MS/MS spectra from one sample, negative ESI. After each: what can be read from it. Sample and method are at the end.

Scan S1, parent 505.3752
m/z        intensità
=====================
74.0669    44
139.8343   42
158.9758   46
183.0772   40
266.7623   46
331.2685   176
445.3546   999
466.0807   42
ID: Composition C27H53O8-; not identified further. RT 12.7 min. CE 30.
Peak formulas, by exact mass: m/z 445.3546 C25H49O6-

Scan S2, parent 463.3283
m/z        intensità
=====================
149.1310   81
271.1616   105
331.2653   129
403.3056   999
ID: Composition C24H47O8-; not identified further. Class: Fatty Acyls. RT 12.3 min. CE 30.
Peak formulas, by exact mass: m/z 403.3056 C22H43O6-

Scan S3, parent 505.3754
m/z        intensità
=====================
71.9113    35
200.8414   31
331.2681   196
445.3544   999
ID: Composition C27H53O8-; not identified further. RT 12.3 min. CE 30.
Peak formulas, by exact mass: m/z 445.3544 C25H49O6-

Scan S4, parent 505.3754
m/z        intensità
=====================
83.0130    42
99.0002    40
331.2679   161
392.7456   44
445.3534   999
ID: Composition C27H53O8-; not identified further. RT 12.5 min. CE 30.
Peak formulas, by exact mass: m/z 83.0130 C4H3O2-; m/z 445.3534 C25H49O6-

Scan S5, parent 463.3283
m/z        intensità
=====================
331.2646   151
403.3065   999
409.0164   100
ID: Composition C24H47O8-; not identified further. Class: Fatty Acyls. RT 12.1 min. CE 30.
Peak formulas, by exact mass: m/z 331.2646 C22H35O2-; m/z 403.3065 C22H43O6-

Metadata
Source: Homo sapiens
MS platform: Thermo Q Exactive HF hybrid Orbitrap
Sample: mass range: lowmz; genotype: HADHA mutant; material: iPSC-derived cardiomyocytes; treatment: fatty acid supplementation; time: 12 days; method: reversed phase C18, negative mode
Project: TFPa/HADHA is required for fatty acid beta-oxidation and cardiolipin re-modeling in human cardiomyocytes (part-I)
